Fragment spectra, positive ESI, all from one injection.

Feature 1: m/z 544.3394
(184.0732;1000) "C5H15NO4P+"; (104.1069;131) "C5H14NO+"; (86.0965;117) "C5H12N+"; (124.9998;57) "C2H6O4P+"; (544.3393;42) "C28H51NO7P+ precursor"
ID: lysophosphatidylcholine; LPC 20:4; C28H50NO7P; [M+H]+. The chain is known only by its carbons and double bonds. Elutes at 4.7 min.

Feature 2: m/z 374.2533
(307.1902;1000) "C18H27O4+"; (263.2004;366) "C17H27O2+"; (255.2318;271) "C16H31O2+"; (279.1956;186) "C17H27O3+"; (325.2007;183) "C18H29O5+"; (339.2167;177) "C19H31O5+"; (295.2265;159) "C18H31O3+"; (107.0855;111) "C8H11+"; (121.1011;101) "C9H13+"; (141.0546;86) "C7H9O3+"
ID: Likely formula C19H32O6 ([M+NH4]+, ion C19H36NO6+). Elutes at 4.7 min.

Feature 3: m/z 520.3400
(184.0732;1000) "C5H15NO4P+"; (104.1069;831) "C5H14NO+"; (520.3394;223) "C26H51NO7P+ precursor"; (86.0965;176) "C5H12N+"; (502.3289;84) "C26H49NO6P+"; (124.9997;76) "C2H6O4P+"; (89.0597;33)
ID: Lipid: LPC 18:2 (C26H50NO7P, [M+H]+). Elutes at 4.7 min.

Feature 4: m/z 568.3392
(184.0732;1000) "C5H15NO4P+"; (104.1069;857) "C5H14NO+"; (86.0965;202) "C5H12N+"; (568.3388;185) "C30H51NO7P+ precursor"; (124.9997;87) "C2H6O4P+"; (550.3282;69) "C30H49NO6P+"
ID: Fragments are those of a lysophosphatidylcholine. Mass fits LPC 22:6, C30H50NO7P, as [M+H]+. Elutes at 4.7 min.

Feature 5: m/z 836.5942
(89.0597;1000) "C4H9O2+"; (133.0858;610); (85.1012;234) "C6H13+"; (177.1120;189); (87.0441;181) "C4H7O2+"; (117.0909;79) "C6H13O2+"; (131.0702;51) "C6H11O3+"; (141.1636;46) "C10H21+"; (836.5940;42) "C40H86NO16+ precursor"; (221.1382;38)
ID: Likely formula C40H82O16 ([M+NH4]+, ion C40H86NO16+). Class: Organooxygen compounds. Elutes at 4.8 min.
Ranked candidates for C40H82O16 [M+NH4]+: CCCCCCCCCCOCCOCCOCCOCCOCCOCCOCCOCCOCCOCCOCCOCCOCCOCCOCCO: 0.43; none of these: 0.57

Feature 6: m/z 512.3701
(104.1069;1000) "C5H14NO+"; (512.3708;262) "C25H55NO7P+ precursor"; (184.0732;163) "C5H15NO4P+"; (86.0965;112) "C5H12N+"; (124.9998;60) "C2H6O4P+"; (213.1848;33)
ID: The ion is C25H55NO7P+. Class: Glycerophospholipids. Elutes at 4.8 min.

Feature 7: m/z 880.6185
(89.0597;1000) "C4H9O2+"; (133.0858;539); (87.0441;197) "C4H7O2+"; (85.1013;193) "C6H13+"; (177.1120;168); (117.0910;83) "C6H13O2+"; (131.0702;52) "C6H11O3+"; (184.0730;46); (141.1638;34); (175.0964;33)
ID: Likely formula C42H86O17 ([M+NH4]+, ion C42H90NO17+). Class: Organooxygen compounds. Elutes at 4.9 min.
Ranked candidates for C42H86O17 [M+NH4]+: CCCCCCCCCCOCCOCCOCCOCCOCCOCCOCCOCCOCCOCCOCCOCCOCCOCCOCCOCCO: 0.30; none of these: 0.70

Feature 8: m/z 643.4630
(89.0597;1000) "C4H9O2+"; (133.0858;616); (85.1012;180) "C6H13+"; (177.1119;135); (87.0440;116) "C4H7O2+"; (117.0909;71) "C6H13O2+"; (184.0729;34)
ID: The ion is C32H67O12+. Class: Organooxygen compounds. Elutes at 4.9 min.

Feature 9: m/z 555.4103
(89.0597;1000) "C4H9O2+"; (133.0858;528); (85.1013;165) "C6H13+"; (177.1120;135); (87.0441;70) "C4H7O2+"; (117.0909;35)
ID: The ion is C28H59O10+. Elutes at 4.9 min.

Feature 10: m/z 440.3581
(89.0597;1000) "C4H9O2+"; (133.0858;623); (283.1750;409) "C12H27O7+"; (177.1120;194); (85.1013;140) "C6H13+"; (423.3313;107) "C22H47O7+"; (239.1489;39); (195.1226;35)
ID: Likely formula C22H46O7 ([M+NH4]+, ion C22H50NO7+). Class: Organooxygen compounds. Elutes at 5.0 min.
Ranked candidates for C22H46O7 [M+NH4]+: CCCCCCCCCCOCCOCCOCCOCCOCCOCCO: 0.45; CC(C)CCCCCCCOCCOCCOCCOCCOCCOCCO: 0.06; none of these: 0.49

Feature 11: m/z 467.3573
(89.0597;1000) "C4H9O2+"; (133.0858;569); (85.1012;152) "C6H13+"; (177.1120;120); (327.2014;62) "C14H31O8+"; (313.2735;37); (87.0440;34)
ID: Likely formula C24H50O8 ([M+H]+, ion C24H51O8+). Class: Organooxygen compounds. Elutes at 5.0 min.
Ranked candidates for C24H50O8 [M+H]+: CCCCCCCCCCOCCOCCOCCOCCOCCOCCOCCO: 0.47; none of these: 0.53

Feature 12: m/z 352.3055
(195.1225;1000) "C8H19O5+"; (89.0597;915); (133.0858;521); (85.1012;153) "C6H13+"; (335.2788;146) "C18H39O5+"; (177.1120;112); (151.0964;94) "C6H15O4+"; (107.0702;79) "C4H11O3+"
ID: Likely formula C18H38O5 ([M+NH4]+, ion C18H42NO5+). Class: Organooxygen compounds. Elutes at 5.0 min.
Ranked candidates for C18H38O5 [M+NH4]+: 2-[2-[2-(2-decoxyethoxy)ethoxy]ethoxy]ethanol, CCCCCCCCCCOCCOCCOCCOCCO: 0.37; 2-[2-[2-[2-(8-methylnonoxy)ethoxy]ethoxy]ethoxy]ethanol, CC(C)CCCCCCCOCCOCCOCCOCCO: 0.05; none of these: 0.58

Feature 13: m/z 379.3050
(89.0597;1000) "C4H9O2+"; (133.0858;576); (239.1487;240) "C10H23O6+"; (85.1012;147) "C6H13+"; (177.1118;82); (151.0963;50) "C6H15O4+"; (195.1225;44) "C8H19O5+"
ID: The ion is C20H43O6+. Class: Organooxygen compounds. Elutes at 5.0 min.

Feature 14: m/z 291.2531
(89.0597;1000); (151.0964;451) "C6H15O4+"; (85.1013;223) "C6H13+"; (133.0858;153); (107.0702;56) "C4H11O3+"
ID: Likely formula C16H34O4 ([M+H]+, ion C16H35O4+). Elutes at 5.0 min.
Ranked candidates for C16H34O4 [M+H]+: 2-[2-(2-decoxyethoxy)ethoxy]ethanol, CCCCCCCCCCOCCOCCOCCO: 0.30; 2-[2-[2-(8-methylnonoxy)ethoxy]ethoxy]ethanol, CC(C)CCCCCCCOCCOCCOCCO: 0.16; 2-[2-[2-(7-methylnonoxy)ethoxy]ethoxy]ethanol, CCC(C)CCCCCCOCCOCCOCCO: 0.06; 2-[2-[2-(3-methylnonoxy)ethoxy]ethoxy]ethanol, CCCCCCC(C)CCOCCOCCOCCO: 0.06; none of these: 0.42

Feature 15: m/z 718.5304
(89.0597;1000) "C4H9O2+"; (133.0858;723); (85.1012;475) "C6H13+"; (177.1120;236); (87.0441;140) "C4H7O2+"; (503.3054;89) "C22H47O12+"; (141.1636;62) "C10H21+"; (131.0702;56) "C6H11O3+"; (99.1168;54) "C7H15+"; (221.1384;49) "C10H21O5+"
ID: Likely formula C35H72O13 ([M+NH4]+, ion C35H76NO13+). Class: Organooxygen compounds. Elutes at 5.2 min.
Ranked candidates for C35H72O13 [M+NH4]+: CCCCCCCCCCCOCCOCCOCCOCCOCCOCCOCCOCCOCCOCCOCCOCCO: 0.48; none of these: 0.52

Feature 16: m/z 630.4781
(89.0597;1000) "C4H9O2+"; (133.0858;797); (85.1012;597) "C6H13+"; (177.1120;260); (415.2534;167) "C18H39O10+"; (87.0441;99) "C4H7O2+"; (141.1636;75); (99.1168;71) "C7H15+"; (221.1384;57) "C10H21O5+"; (103.0753;57) "C5H11O2+"
ID: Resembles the [M+NH4]+ spectrum of Polidocanol (CCCCCCCCCCCCOCCOCCOCCOCCOCCOCCOCCOCCOCCO, m/z 600.4681); the precursor differs by +CH2O. That gives C31H64O11 ([M+NH4]+). The formula is firmer than the structure. Elutes at 5.2 min.

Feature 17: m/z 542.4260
(89.0597;1000) "C4H9O2+"; (133.0858;838); (85.1013;727) "C6H13+"; (327.2012;325) "C14H31O8+"; (177.1121;260); (141.1636;108); (99.1168;97) "C7H15+"; (221.1383;70) "C10H21O5+"; (87.0441;61) "C4H7O2+"; (103.0754;56) "C5H11O2+"
ID: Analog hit: Polidocanol | CCCCCCCCCCCCOCCOCCOCCOCCOCCOCCOCCOCCOCCO | [M+NH4]+ | delta -58.0419 | -C3H6O. Ion C27H60NO9+, neutral C27H56O9. The formula is firmer than the structure. Elutes at 5.3 min.

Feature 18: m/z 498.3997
(89.0597;1000) "C4H9O2+"; (85.1012;765) "C6H13+"; (133.0858;661); (283.1750;383) "C12H27O7+"; (177.1120;267); (104.1069;207); (99.1168;111) "C7H15+"; (141.1636;100) "C10H21+"; (341.2164;93) "C15H33O8+"; (481.3739;82) "C25H53O8+"
ID: The ion is C25H56NO8+. Class: Organooxygen compounds. Elutes at 5.3 min.

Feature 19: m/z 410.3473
(85.1013;1000) "C6H13+"; (89.0597;774); (195.1226;632) "C8H19O5+"; (133.0858;376); (253.1644;307) "C11H25O6+"; (177.1120;227); (141.1637;149) "C10H21+"; (393.3208;132) "C21H45O6+"; (99.1168;113) "C7H15+"; (151.0965;50) "C6H15O4+"
ID: Likely formula C21H44O6 ([M+NH4]+, ion C21H48NO6+). Class: Organooxygen compounds. Elutes at 5.3 min.
Ranked candidates for C21H44O6 [M+NH4]+: 2-[2-[2-[2-(2-undecoxyethoxy)ethoxy]ethoxy]ethoxy]ethanol, CCCCCCCCCCCOCCOCCOCCOCCOCCO: 0.11; CCCCCCCCCCOCC(C)OCCOCCOCCOCCO (in silico): 0.06; CCCCCCCCCCOCCCOCCOCCOCCOCCO (in silico): 0.05; none of these: 0.78

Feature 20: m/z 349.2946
(85.1012;1000) "C6H13+"; (89.0597;748); (151.0965;630) "C6H15O4+"; (133.0858;291); (209.1382;183) "C9H21O5+"; (99.1168;80) "C7H15+"; (141.1637;80) "C10H21+"; (107.0703;49) "C4H11O3+"; (83.0856;45) "C6H11+"; (103.0752;31)
ID: The ion is C19H41O5+. Class: Organooxygen compounds. Elutes at 5.4 min.

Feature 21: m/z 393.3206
(85.1012;1000) "C6H13+"; (89.0597;807); (195.1225;419) "C8H19O5+"; (133.0858;387); (177.1119;131); (253.1643;93) "C11H25O6+"; (99.1167;82) "C7H15+"; (151.0964;70) "C6H15O4+"; (141.1637;66) "C10H21+"; (107.0701;49) "C4H11O3+"
ID: Likely formula C21H44O6 ([M+H]+, ion C21H45O6+). Class: Organooxygen compounds. Elutes at 5.4 min.

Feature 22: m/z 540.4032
(104.1069;1000) "C5H14NO+"; (540.4019;277) "C27H59NO7P+ precursor"; (184.0732;167) "C5H15NO4P+"; (86.0965;110) "C5H12N+"; (124.9998;60) "C2H6O4P+"; (89.0597;35)
ID: The ion is C27H59NO7P+. Class: Glycerophospholipids. Elutes at 5.4 min.

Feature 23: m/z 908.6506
(89.0597;1000) "C4H9O2+"; (133.0859;750); (85.1013;695) "C6H13+"; (177.1121;240); (87.0441;223) "C4H7O2+"; (117.0909;110) "C6H13O2+"; (141.1637;87) "C10H21+"; (99.1168;81) "C7H15+"; (131.0703;75) "C6H11O3+"; (221.1384;49) "C10H21O5+"
ID: Likely formula C44H90O17 ([M+NH4]+, ion C44H94NO17+). Class: Organooxygen compounds. Elutes at 5.4 min.
Ranked candidates for C44H90O17 [M+NH4]+: CCCCCCCCCCCCOCCOCCOCCOCCOCCOCCOCCOCCOCCOCCOCCOCCOCCOCCOCCOCCO: 0.30; none of these: 0.70

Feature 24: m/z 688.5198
(85.1012;1000) "C6H13+"; (89.0597;873) "C4H9O2+"; (133.0858;693); (177.1120;231); (141.1636;204) "C10H21+"; (415.2533;131) "C18H39O10+"; (99.1167;128) "C7H15+"; (117.0909;116) "C6H13O2+"; (87.0441;109) "C4H7O2+"; (688.5195;67) "C34H74NO12+ precursor"
ID: Likely formula C34H70O12 ([M+NH4]+, ion C34H74NO12+). Class: Organooxygen compounds. Elutes at 5.4 min.
Ranked candidates for C34H70O12 [M+NH4]+: CCCCCCCCCCCCOCCOCCOCCOCCOCCOCCOCCOCCOCCOCCOCCO: 0.46; CCCCCCCCCCOCC(C)OCC(C)OCCOCCOCCOCCOCCOCCOCCOCCOCCO (in silico): 0.06; none of these: 0.48

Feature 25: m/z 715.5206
(89.0597;1000) "C4H9O2+"; (133.0858;461); (85.1013;171) "C6H13+"; (177.1120;121); (87.0441;112) "C4H7O2+"; (117.0909;94) "C6H13O2+"; (97.1012;37); (131.0702;31)
ID: The ion is C36H75O13+. Class: Organooxygen compounds. Elutes at 5.6 min.

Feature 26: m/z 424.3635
(85.1012;1000) "C6H13+"; (89.0597;288); (133.0858;227); (151.0965;225) "C6H15O4+"; (141.1636;214) "C10H21+"; (117.0909;147) "C6H13O2+"; (99.1168;139) "C7H15+"; (209.1382;103) "C9H21O5+"; (407.3364;102) "C22H47O6+"; (267.1801;98) "C12H27O6+"
ID: Likely formula C22H46O6 ([M+NH4]+, ion C22H50NO6+). Elutes at 5.6 min.
Ranked candidates for C22H46O6 [M+NH4]+: CCCCCCCCCCOCC(C)OCC(C)OCCOCCOCCO (in silico): 0.17; none of these: 0.83

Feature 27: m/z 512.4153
(85.1013;1000) "C6H13+"; (89.0597;829) "C4H9O2+"; (133.0858;745); (239.1488;273) "C10H23O6+"; (141.1637;190) "C10H21+"; (177.1121;159); (99.1168;124) "C7H15+"; (117.0909;118) "C6H13O2+"; (297.1906;117) "C13H29O7+"; (103.0753;115) "C5H11O2+"
ID: Likely formula C26H54O8 ([M+NH4]+, ion C26H58NO8+). Class: Organooxygen compounds. Elutes at 5.6 min.
Ranked candidates for C26H54O8 [M+NH4]+: CCCCCCCCCCOCC(C)OCC(C)OCCOCCOCCOCCOCCO (in silico): 0.19; Dodecylheptaglycol, CCCCCCCCCCCCOCCOCCOCCOCCOCCOCCOCCO: 0.03; none of these: 0.78

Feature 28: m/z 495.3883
(89.0597;1000) "C4H9O2+"; (85.1012;744) "C6H13+"; (133.0858;612); (239.1488;124) "C10H23O6+"; (117.0909;98) "C6H13O2+"; (177.1120;97); (99.1167;76) "C7H15+"; (141.1636;74) "C10H21+"; (97.1012;59) "C7H13+"; (83.0856;53) "C6H11+"
ID: The ion is C26H55O8+. Class: Organooxygen compounds. Elutes at 5.7 min.

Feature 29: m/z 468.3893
(85.1013;1000) "C6H13+"; (89.0598;547); (195.1226;292) "C8H19O5+"; (133.0858;257); (141.1637;193) "C10H21+"; (177.1121;170); (117.0910;164) "C6H13O2+"; (99.1168;128) "C7H15+"; (253.1644;113) "C11H25O6+"; (451.3630;79) "C24H51O7+"
ID: Likely formula C24H50O7 ([M+NH4]+, ion C24H54NO7+). Class: Organooxygen compounds. Elutes at 5.7 min.
Ranked candidates for C24H50O7 [M+NH4]+: CCCCCCCCCCOCC(C)OCC(C)OCCOCCOCCOCCO (in silico): 0.15; none of these: 0.85

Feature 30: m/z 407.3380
(89.0597;1000); (85.1013;847) "C6H13+"; (133.0858;523); (151.0965;175) "C6H15O4+"; (117.0910;92) "C6H13O2+"; (99.1168;79) "C7H15+"; (239.1487;71) "C10H23O6+"; (141.1636;64); (177.1120;55); (83.0856;53) "C6H11+"
ID: C22H46O6, [M+H]+: Laureth-5 or an isomer (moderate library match). CCCCCCCCCCCCOCCOCCOCCOCCOCCO Chain isomers are possible. (Organic oxygen compounds / Organooxygen compounds). Elutes at 5.8 min.

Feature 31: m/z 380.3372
(85.1012;1000) "C6H13+"; (89.0597;236); (117.0909;215) "C6H13O2+"; (223.1539;169) "C10H23O5+"; (141.1636;157) "C10H21+"; (107.0702;130) "C4H11O3+"; (363.3104;127) "C20H43O5+"; (99.1168;120) "C7H15+"; (165.1121;86) "C7H17O4+"; (83.0856;66) "C6H11+"
ID: Likely formula C20H42O5 ([M+NH4]+, ion C20H46NO5+). Class: Organooxygen compounds. Elutes at 5.8 min.

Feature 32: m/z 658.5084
(85.1012;1000) "C6H13+"; (89.0597;566) "C4H9O2+"; (133.0858;467); (117.0909;222) "C6H13O2+"; (141.1636;198) "C10H21+"; (177.1119;136); (99.1168;135) "C7H15+"; (327.2012;130) "C14H31O8+"; (87.0441;68) "C4H7O2+"; (101.0960;55) "C6H13O+"
ID: Likely formula C33H68O11 ([M+NH4]+, ion C33H72NO11+). Elutes at 5.9 min.
Ranked candidates for C33H68O11 [M+NH4]+: CCCCCCCCCCOCC(C)OCC(C)OCC(C)OCCOCCOCCOCCOCCOCCOCCO: 0.47; C13-Alcohol-10-ethoxylate, CCCCCCCCCCCCCOCCOCCOCCOCCOCCOCCOCCOCCOCCOCCO: 0.03; none of these: 0.50

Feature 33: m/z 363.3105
(89.0597;1000); (133.0858;349); (195.1226;171) "C8H19O5+"; (85.1012;166) "C6H13+"; (177.1120;60); (151.0965;58) "C6H15O4+"; (363.3102;52) "C20H43O5+ precursor"; (107.0702;51) "C4H11O3+"
ID: The ion is C20H43O5+. Class: Organooxygen compounds. Elutes at 5.9 min.

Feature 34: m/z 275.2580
(89.0598;1000); (107.0703;721) "C4H11O3+"; (85.1013;294) "C6H13+"
ID: The ion is C16H35O3+. Elutes at 5.9 min.

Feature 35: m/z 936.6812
(85.1012;1000) "C6H13+"; (89.0597;684) "C4H9O2+"; (133.0858;478); (117.0909;324) "C6H13O2+"; (141.1636;170) "C10H21+"; (87.0441;161) "C4H7O2+"; (177.1120;153); (99.1168;118) "C7H15+"; (83.0856;68) "C6H11+"; (101.0961;57) "C6H13O+"
ID: Likely formula C46H94O17 ([M+NH4]+, ion C46H98NO17+). Class: Organooxygen compounds. Elutes at 6.2 min.
Ranked candidates for C46H94O17 [M+NH4]+: CCCCCCCCCCOCC(C)OCC(C)OCC(C)OCC(C)OCCOCCOCCOCCOCCOCCOCCOCCOCCOCCOCCOCCO (in silico): 0.16; none of these: 0.84

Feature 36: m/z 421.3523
(85.1012;1000) "C6H13+"; (89.0597;260); (117.0909;240) "C6H13O2+"; (141.1636;114) "C10H21+"; (99.1167;110) "C7H15+"; (107.0702;69) "C4H11O3+"; (83.0856;63) "C6H11+"; (147.1014;53) "C7H15O3+"; (97.1011;48) "C7H13+"; (165.1121;39)
ID: Likely formula C23H48O6 ([M+H]+, ion C23H49O6+). Class: Organooxygen compounds. Elutes at 6.2 min.
Ranked candidates for C23H48O6 [M+H]+: CCCCCCCCCCOCC(C)OCC(C)OCC(C)OCCOCCO (in silico): 0.19; none of these: 0.81

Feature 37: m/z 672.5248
(85.1012;1000) "C6H13+"; (89.0597;591) "C4H9O2+"; (133.0858;360); (117.0909;313) "C6H13O2+"; (141.1636;202) "C10H21+"; (99.1168;136) "C7H15+"; (177.1120;134); (87.0441;77) "C4H7O2+"; (83.0856;72) "C6H11+"; (257.2474;65) "C16H33O2+"
ID: Likely formula C34H70O11 ([M+NH4]+, ion C34H74NO11+). Class: Organooxygen compounds. Elutes at 6.4 min.

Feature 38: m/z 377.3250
(89.0597;1000); (133.0858;395); (195.1225;302) "C8H19O5+"; (85.1013;208) "C6H13+"; (377.3199;163); (107.0702;82) "C4H11O3+"; (177.1120;79); (75.0442;76) "C3H7O2+"; (151.0965;75) "C6H15O4+"; (131.0704;57) "C6H11O3+"
ID: Likely formula C21H44O5 ([M+H]+, ion C21H45O5+). Class: Organooxygen compounds. Elutes at 6.4 min.
Ranked candidates for C21H44O5 [M+H]+: 2-[2-[2-(2-tridecoxyethoxy)ethoxy]ethoxy]ethanol, CCCCCCCCCCCCCOCCOCCOCCOCCO: 0.43; 2-[2-[2-[2-(11-methyldodecoxy)ethoxy]ethoxy]ethoxy]ethanol, CC(C)CCCCCCCCCCOCCOCCOCCOCCO: 0.05; none of these: 0.52

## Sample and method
Organism or sample type: Tunicata
Mass spectrometer: Q Exactive
Preparation in this study: Frozen tunicate tissue extracted with dichloromethane-methanol (2:1); reverse phase C18 LC, ESI positive, Q Exactive.
Study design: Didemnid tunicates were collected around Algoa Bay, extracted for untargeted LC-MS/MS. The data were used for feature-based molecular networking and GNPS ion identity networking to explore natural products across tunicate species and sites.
Extract: dichloromethane-methanol (2:1)
Strain: Didemnum sp - Orange
Method: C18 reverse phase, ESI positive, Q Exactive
Material: tunicate tissue
Data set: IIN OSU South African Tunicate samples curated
